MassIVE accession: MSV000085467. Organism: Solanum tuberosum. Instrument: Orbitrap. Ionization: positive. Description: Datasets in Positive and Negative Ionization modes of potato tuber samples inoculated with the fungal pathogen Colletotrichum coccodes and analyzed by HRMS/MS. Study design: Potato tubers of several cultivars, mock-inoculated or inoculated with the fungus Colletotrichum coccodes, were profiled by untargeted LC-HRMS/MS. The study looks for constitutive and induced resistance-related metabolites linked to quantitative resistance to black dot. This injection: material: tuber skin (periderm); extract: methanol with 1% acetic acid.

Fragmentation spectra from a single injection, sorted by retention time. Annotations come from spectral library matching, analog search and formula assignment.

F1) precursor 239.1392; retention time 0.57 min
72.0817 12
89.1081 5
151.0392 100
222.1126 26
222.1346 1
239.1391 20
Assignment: C12H19N2O3+; most likely C12H18N2O3 as [M+H]+. No structure assigned.
Assigned peaks: 239.1391 C12H19N2O3+ precursor; 222.1126 C12H16NO3+ loss of NH3; 151.0392 C8H7O3+ loss of C4H12N2; 89.1081 C4H13N2+ loss of C8H6O3; 72.0817 C4H10N+ loss of C8H9NO3
Structure candidates for C12H18N2O3 [M+H]+, most likely first: COc1cc(C(=O)NCCCCN)ccc1O (in silico) 0.21; something else 0.79

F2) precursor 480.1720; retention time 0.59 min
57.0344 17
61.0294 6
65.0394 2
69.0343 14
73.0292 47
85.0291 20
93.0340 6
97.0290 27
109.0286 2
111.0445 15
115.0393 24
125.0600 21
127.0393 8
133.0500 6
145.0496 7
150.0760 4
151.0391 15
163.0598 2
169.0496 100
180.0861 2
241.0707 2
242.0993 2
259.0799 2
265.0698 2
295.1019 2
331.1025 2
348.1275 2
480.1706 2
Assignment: C19H30NO13+; most likely C19H26O13 as [M+NH4]+. No structure assigned.
Assigned peaks: 480.1706 C19H30NO13+ precursor; 169.0496 C8H9O4+; 151.0391 C8H7O3+; 150.0760 C5H12NO4+; 145.0496 C6H9O4+; 133.0500 C5H9O4+; 127.0393 C6H7O3+; 125.0600 C7H9O2+; 115.0393 C5H7O3+; 111.0445 C6H7O2+; 97.0290 C5H5O2+; 93.0340 C6H5O+; 85.0291 C4H5O2+; 73.0292 C3H5O2+; 69.0343 C4H5O+; 61.0294 C2H5O2+; 57.0344 C3H5O+

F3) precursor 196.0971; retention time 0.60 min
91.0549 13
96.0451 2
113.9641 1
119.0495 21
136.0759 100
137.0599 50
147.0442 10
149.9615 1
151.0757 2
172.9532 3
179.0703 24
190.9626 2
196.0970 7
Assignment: Level 2: Tyrosine methyl ester | C10H13NO3 | [M+H]+ | c1(O)ccc(CC(N)C(=O)OC)cc1.
Assigned peaks: 196.0970 C10H14NO3+ precursor; 179.0703 C10H11O3+ loss of NH3; 151.0757 C9H11O2+ loss of CH3NO; 147.0442 C9H7O2+ loss of CH7NO; 137.0599 C8H9O2+ loss of C2H5NO; 136.0759 C8H10NO+ tyrosine immonium; 119.0495 C8H7O+ loss of C2H7NO2; 91.0549 C7H7+ benzyl/tropylium

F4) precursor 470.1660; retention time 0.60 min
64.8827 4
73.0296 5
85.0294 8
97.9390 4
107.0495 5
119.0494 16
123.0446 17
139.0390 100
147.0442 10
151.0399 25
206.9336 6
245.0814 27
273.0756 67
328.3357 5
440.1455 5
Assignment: C21H28NO11+; most likely C21H24O11 as [M+NH4]+. No structure assigned.
Assigned peaks: 273.0756 C15H13O5+ loss of C6H15NO6; 245.0814 C14H13O4+; 151.0399 C8H7O3+; 147.0442 C9H7O2+; 139.0390 C7H7O3+; 123.0446 C7H7O2+; 119.0494 C8H7O+; 107.0495 C7H7O+; 85.0294 C4H5O2+

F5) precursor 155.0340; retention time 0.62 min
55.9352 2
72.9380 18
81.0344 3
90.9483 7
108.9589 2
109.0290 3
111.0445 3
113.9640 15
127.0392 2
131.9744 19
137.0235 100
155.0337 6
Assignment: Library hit: 2,5-dihydroxybenzoic acid; C7H6O4; [M+H]+; O=C(O)c1cc(O)ccc1O.
Assigned peaks: 155.0337 C7H7O4+ precursor; 137.0235 C7H5O3+ loss of H2O; 127.0392 C6H7O3+ loss of CO; 111.0445 C6H7O2+ loss of CO2; 109.0290 C6H5O2+ loss of CH2O2; 81.0344 C5H5O+ loss of C2H2O3

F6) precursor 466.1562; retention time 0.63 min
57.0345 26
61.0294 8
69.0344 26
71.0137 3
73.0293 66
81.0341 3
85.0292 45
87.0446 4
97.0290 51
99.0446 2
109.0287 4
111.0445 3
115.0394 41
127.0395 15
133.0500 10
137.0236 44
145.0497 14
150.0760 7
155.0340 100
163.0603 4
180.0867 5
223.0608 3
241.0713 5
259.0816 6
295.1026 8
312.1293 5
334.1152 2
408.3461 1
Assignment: C18H28NO13+; most likely C18H24O13 as [M+NH4]+. No structure assigned. Class: Organooxygen compounds.
Assigned peaks: 312.1293 C11H22NO9+ loss of C7H6O4; 295.1026 C11H19O9+ loss of C7H9NO4; 259.0816 C11H15O7+; 241.0713 C11H13O6+; 180.0867 C6H14NO5+; 155.0340 C7H7O4+; 150.0760 C5H12NO4+; 145.0497 C6H9O4+; 137.0236 C7H5O3+; 133.0500 C5H9O4+; 127.0395 C6H7O3+; 115.0394 C5H7O3+; 97.0290 C5H5O2+; 85.0292 C4H5O2+; 73.0293 C3H5O2+; 69.0344 C4H5O+; 61.0294 C2H5O2+; 57.0345 C3H5O+

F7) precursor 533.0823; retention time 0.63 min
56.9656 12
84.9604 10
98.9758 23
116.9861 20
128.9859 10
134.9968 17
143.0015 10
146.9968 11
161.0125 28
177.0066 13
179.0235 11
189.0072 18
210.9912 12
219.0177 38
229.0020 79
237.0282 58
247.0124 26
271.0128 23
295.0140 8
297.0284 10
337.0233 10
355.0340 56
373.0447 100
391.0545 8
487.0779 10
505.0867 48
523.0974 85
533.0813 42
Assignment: No confident match or formula.

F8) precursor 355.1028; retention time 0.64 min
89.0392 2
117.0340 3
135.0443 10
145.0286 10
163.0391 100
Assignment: [M+H]+ of Chlorogenic Acid (C16H18O9); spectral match. O=C(O)C1(O)CC(O)C(O)C(OC(=O)C=Cc2ccc(O)c(O)c2)C1 The spectrum does not separate it from Cryptochlorogenic acid (O=C(C=Cc1ccc(O)c(O)c1)OC1C(O)CC(O)(C(=O)O)CC1O).
Assigned peaks: 163.0391 C9H7O3+ loss of C7H12O6; 145.0286 C9H5O2+; 135.0443 C8H7O2+; 117.0340 C8H5O+; 89.0392 C7H5+

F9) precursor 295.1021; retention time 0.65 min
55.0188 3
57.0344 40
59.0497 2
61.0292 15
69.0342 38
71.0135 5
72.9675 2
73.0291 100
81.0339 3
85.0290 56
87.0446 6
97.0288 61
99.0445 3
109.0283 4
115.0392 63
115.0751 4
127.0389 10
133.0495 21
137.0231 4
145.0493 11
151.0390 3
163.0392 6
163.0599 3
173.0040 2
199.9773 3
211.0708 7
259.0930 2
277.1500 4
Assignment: Composition C11H19O9+; not identified further.
Assigned peaks: 163.0392 C9H7O3+ loss of C2H12O6; 145.0493 C6H9O4+ loss of C5H10O5; 137.0231 C7H5O3+ loss of C4H14O6; 133.0495 C5H9O4+ loss of C6H10O5; 127.0389 C6H7O3+ loss of C5H12O6; 115.0392 C5H7O3+ loss of C6H12O6; 97.0288 C5H5O2+ loss of C6H14O7; 87.0446 C4H7O2+; 85.0290 C4H5O2+; 73.0291 C3H5O2+; 71.0135 C3H3O2+; 69.0342 C4H5O+; 61.0292 C2H5O2+; 57.0344 C3H5O+
Structure candidates for C11H20O10 [M+H-H2O]+, most likely first: Vicianose, OC1COC(OCC2OC(O)C(O)C(O)C2O)C(O)C1O 0.15; O=CC(O)C(O)C(O)COC1OC(CO)C(O)C(O)C1O 0.03; something else 0.82

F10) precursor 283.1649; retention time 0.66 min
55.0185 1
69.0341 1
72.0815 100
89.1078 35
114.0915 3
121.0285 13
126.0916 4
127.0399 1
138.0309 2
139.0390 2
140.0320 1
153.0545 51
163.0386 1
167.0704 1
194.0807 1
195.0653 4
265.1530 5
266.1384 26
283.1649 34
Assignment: C14H23N2O4+; most likely C14H22N2O4 as [M+H]+. No structure assigned.
Assigned peaks: 283.1649 C14H23N2O4+ precursor; 266.1384 C14H20NO4+ loss of NH3; 153.0545 C8H9O3+ loss of C6H14N2O; 126.0916 C7H12NO+ loss of C7H11NO3; 121.0285 C7H5O2+ loss of C7H18N2O2; 89.1078 C4H13N2+ loss of C10H10O4; 72.0815 C4H10N+

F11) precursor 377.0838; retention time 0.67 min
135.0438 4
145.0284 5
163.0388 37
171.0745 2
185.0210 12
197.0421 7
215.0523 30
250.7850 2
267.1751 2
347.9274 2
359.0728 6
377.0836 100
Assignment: C16H18O9, seen as [M+Na]+. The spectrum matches Chlorogenic Acid, O=C(C=Cc1ccc(O)c(O)c1)OC1CC(O)(C(=O)O)CC(O)C1O (MSI level 2).
Assigned peaks: 377.0836 C16H18NaO9+ precursor; 359.0728 C16H16NaO8+ loss of H2O; 215.0523 C7H12NaO6+ loss of C9H6O3; 197.0421 C7H10NaO5+ loss of C9H8O4; 185.0210 C9H6NaO3+ loss of C7H12O6; 163.0388 C9H7O3+ caffeoyl acylium

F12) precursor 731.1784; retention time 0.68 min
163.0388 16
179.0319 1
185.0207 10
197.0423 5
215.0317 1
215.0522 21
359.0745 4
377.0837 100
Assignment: Composition C32H36NaO18+; not identified further.
Assigned peaks: 359.0745 C16H16NaO8+; 215.0522 C7H12NaO6+; 197.0423 C7H10NaO5+; 185.0207 C9H6NaO3+; 163.0388 C9H7O3+

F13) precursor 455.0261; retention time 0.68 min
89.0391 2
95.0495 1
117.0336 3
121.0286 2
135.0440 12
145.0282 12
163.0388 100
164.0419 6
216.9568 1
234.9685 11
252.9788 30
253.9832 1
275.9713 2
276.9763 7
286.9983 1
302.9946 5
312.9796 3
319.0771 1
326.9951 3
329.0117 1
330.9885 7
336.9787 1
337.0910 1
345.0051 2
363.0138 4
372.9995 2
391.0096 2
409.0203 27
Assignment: Unassigned.

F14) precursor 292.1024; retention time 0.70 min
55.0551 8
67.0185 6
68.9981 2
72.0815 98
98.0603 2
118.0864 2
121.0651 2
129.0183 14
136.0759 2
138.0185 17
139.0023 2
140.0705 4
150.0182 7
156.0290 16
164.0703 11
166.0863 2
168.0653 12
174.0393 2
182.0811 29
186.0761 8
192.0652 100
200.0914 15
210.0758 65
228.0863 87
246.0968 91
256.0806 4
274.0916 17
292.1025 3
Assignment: Composition C11H18NO8+; not identified further.
Assigned peaks: 292.1025 C11H18NO8+ precursor; 274.0916 C11H16NO7+ loss of H2O; 246.0968 C10H16NO6+ loss of CH2O2; 228.0863 C10H14NO5+ loss of CH2O2 + H2O; 210.0758 C10H12NO4+ loss of CH6O4; 200.0914 C9H14NO4+ loss of C2H4O4; 192.0652 C10H10NO3+ loss of CH8O5; 186.0761 C8H12NO4+ loss of C3H6O4; 182.0811 C9H12NO3+ loss of C2H6O5; 168.0653 C8H10NO3+ loss of C3H8O5; 164.0703 C9H10NO2+ loss of C2H8O6; 156.0290 C6H6NO4+ loss of C5H12O4; 150.0182 C7H4NO3+ loss of C4H14O5; 138.0185 C6H4NO3+ loss of C5H14O5; 129.0183 C5H5O4+ loss of C6H13NO4; 72.0815 C4H10N+; 67.0185 C4H3O+; 55.0551 C4H7+

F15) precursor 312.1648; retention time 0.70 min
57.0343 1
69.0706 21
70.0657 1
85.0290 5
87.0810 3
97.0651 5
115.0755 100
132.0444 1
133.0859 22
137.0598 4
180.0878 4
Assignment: C12H26NO8+; most likely C12H22O8 as [M+NH4]+. No structure assigned.
Assigned peaks: 133.0859 C6H13O3+ loss of C6H13NO5; 115.0755 C6H11O2+ loss of C6H15NO6; 97.0651 C6H9O+; 85.0290 C4H5O2+; 69.0706 C5H9+

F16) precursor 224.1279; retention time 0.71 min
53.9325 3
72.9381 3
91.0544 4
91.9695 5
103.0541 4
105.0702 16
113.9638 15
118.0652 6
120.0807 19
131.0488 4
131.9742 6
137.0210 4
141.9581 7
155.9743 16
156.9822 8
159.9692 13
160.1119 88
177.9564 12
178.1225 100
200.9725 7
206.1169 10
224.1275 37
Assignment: C12H17NO3, [M+H]+: CC(O)CNC(Cc1ccccc1)C(=O)O or an isomer (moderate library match).
Assigned peaks: 224.1275 C12H18NO3+ precursor; 206.1169 C12H16NO2+ loss of H2O; 178.1225 C11H16NO+ loss of CH2O2; 160.1119 C11H14N+ loss of CH2O2 + H2O; 131.0488 C9H7O+ loss of C3H11NO2; 120.0807 C8H10N+ loss of C4H8O3; 118.0652 C8H8N+ loss of C4H10O3; 105.0702 C8H9+ loss of C4H9NO3; 103.0541 C8H7+ loss of C4H11NO3; 91.0544 C7H7+ loss of C5H11NO3

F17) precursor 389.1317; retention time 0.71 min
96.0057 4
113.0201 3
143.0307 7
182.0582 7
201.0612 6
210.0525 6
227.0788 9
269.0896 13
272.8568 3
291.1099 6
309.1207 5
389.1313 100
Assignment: C17H22N2NaO7+; most likely C17H22N2O7 as [M+Na]+. No structure assigned.
Assigned peaks: 389.1313 C17H22N2NaO7+ precursor; 309.1207 C16H18N2NaO3+ loss of CH4O4; 269.0896 C13H14N2NaO3+ loss of C4H8O4; 227.0788 C11H12N2NaO2+ loss of C6H10O5; 210.0525 C11H9NNaO2+ loss of C6H13NO5; 182.0582 C10H9NNaO+; 96.0057 C2H3NNaO2+
Structure candidates for C17H22N2O7 [M+Na]+, most likely first: O=CC(NC(Cc1c[nH]c2ccccc12)C(=O)O)C(O)C(O)C(O)CO (in silico) 0.20; O=C(O)C(Cc1c[nH]c2ccccc12)NCC(=O)C(O)C(O)C(O)CO 0.07; something else 0.73

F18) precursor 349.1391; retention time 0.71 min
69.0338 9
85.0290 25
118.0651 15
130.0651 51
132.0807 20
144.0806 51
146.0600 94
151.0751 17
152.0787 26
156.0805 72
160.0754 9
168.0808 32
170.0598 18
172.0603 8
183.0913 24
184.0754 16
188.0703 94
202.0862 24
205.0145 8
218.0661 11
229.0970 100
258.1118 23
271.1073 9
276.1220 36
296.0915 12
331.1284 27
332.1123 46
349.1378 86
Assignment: Level 3: related to the [M+H]+ ion of 1-beta-D-Glucopyranosyl-L-tryptophan, NC(Cc1cn(C2OC(CO)C(O)C(O)C2O)c2ccccc12)C(=O)O, with -H2O (-18.0106 Da). That gives C17H21N2O6+. The formula is firmer than the structure.
Assigned peaks: 349.1378 C17H21N2O6+ precursor; 332.1123 C17H18NO6+ loss of NH3; 296.0915 C17H14NO4+ loss of 2 H2O + NH3; 276.1220 C15H18NO4+ loss of C2H3NO2; 258.1118 C15H16NO3+ loss of C2H5NO3; 229.0970 C13H13N2O2+ loss of C4H8O4; 218.0661 C8H12NO6+ loss of C9H9N; 202.0862 C12H12NO2+ loss of C5H9NO4; 188.0703 C11H10NO2+ loss of C6H11NO4; 184.0754 C12H10NO+ loss of C5H11NO5; 183.0913 C12H11N2+ loss of C5H10O6; 172.0603 C7H10NO4+ loss of C10H11NO2; 170.0598 C11H8NO+ loss of C6H13NO5; 168.0808 C12H10N+ loss of C5H11NO6; 160.0754 C10H10NO+ loss of C7H11NO5; 156.0805 C11H10N+ loss of C6H11NO6; 146.0600 C9H8NO+; 144.0806 C10H10N+; 132.0807 C9H10N+; 130.0651 C9H8N+; 118.0651 C8H8N+; 85.0290 C4H5O2+

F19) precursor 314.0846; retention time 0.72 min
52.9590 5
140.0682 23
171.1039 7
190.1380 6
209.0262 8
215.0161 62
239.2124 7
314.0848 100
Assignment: C11H17NNaO8+; most likely C11H17NO8 as [M+Na]+. No structure assigned.
Assigned peaks: 314.0848 C11H17NNaO8+ precursor; 215.0161 C6H8NaO7+ loss of C5H9NO; 209.0262 C4H10NaO8+ loss of C7H7N; 140.0682 C5H11NNaO2+ loss of C6H6O6
Structure candidates for C11H17NO8 [M+Na]+, most likely first: CC(C)C(N)C(=O)OC(CC(=O)O)(CC(=O)O)C(=O)O 0.23; CC(C)C(NC(=O)C(O)(CC(=O)O)CC(=O)O)C(=O)O (in silico) 0.06; something else 0.71

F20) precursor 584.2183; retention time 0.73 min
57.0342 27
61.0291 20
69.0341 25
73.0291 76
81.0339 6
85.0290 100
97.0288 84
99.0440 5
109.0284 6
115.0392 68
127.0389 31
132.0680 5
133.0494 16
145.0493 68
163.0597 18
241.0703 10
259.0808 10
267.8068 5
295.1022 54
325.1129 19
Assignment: C23H38NO16+; most likely C23H34O16 as [M+NH4]+. No structure assigned.
Assigned peaks: 325.1129 C12H21O10+; 295.1022 C11H19O9+; 259.0808 C11H15O7+; 241.0703 C11H13O6+; 163.0597 C6H11O5+; 145.0493 C6H9O4+; 133.0494 C5H9O4+; 127.0389 C6H7O3+; 115.0392 C5H7O3+; 109.0284 C6H5O2+; 99.0440 C5H7O2+; 97.0288 C5H5O2+; 85.0290 C4H5O2+; 81.0339 C5H5O+; 73.0291 C3H5O2+; 69.0341 C4H5O+; 61.0291 C2H5O2+; 57.0342 C3H5O+

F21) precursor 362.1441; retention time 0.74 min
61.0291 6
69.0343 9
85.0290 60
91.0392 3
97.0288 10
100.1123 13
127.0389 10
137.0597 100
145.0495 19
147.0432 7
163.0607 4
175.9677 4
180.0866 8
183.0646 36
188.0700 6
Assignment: Composition C15H24NO9+; not identified further.
Assigned peaks: 188.0700 C11H10NO2+ loss of C4H14O7; 183.0646 C9H11O4+ loss of C6H13NO5; 180.0866 C6H14NO5+ loss of C9H10O4; 145.0495 C6H9O4+; 137.0597 C8H9O2+; 127.0389 C6H7O3+; 97.0288 C5H5O2+; 85.0290 C4H5O2+; 69.0343 C4H5O+; 61.0291 C2H5O2+

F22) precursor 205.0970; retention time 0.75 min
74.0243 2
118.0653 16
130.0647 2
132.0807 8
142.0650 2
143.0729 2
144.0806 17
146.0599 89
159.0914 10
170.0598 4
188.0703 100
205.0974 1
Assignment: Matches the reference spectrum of Tryptophan. Formula C11H12N2O2, ion [M+H]+, structure C(N)(Cc1c[nH]c2ccccc12)C(=O)O. The isomer O=C(O)CNCc1c[nH]c2ccccc12 fits about as well.
Assigned peaks: 205.0974 C11H13N2O2+ precursor; 188.0703 C11H10NO2+ loss of NH3; 170.0598 C11H8NO+ loss of H2O + NH3; 159.0914 C10H11N2+ loss of CH2O2; 146.0599 C9H8NO+ loss of C2H5NO; 144.0806 C10H10N+ loss of CH3NO2; 142.0650 C10H8N+ loss of CH5NO2; 132.0807 C9H10N+ loss of C2H3NO2; 130.0647 C9H8N+ loss of C2H5NO2; 118.0653 C8H8N+ loss of C3H5NO2; 74.0243 C2H4NO2+ loss of C9H9N
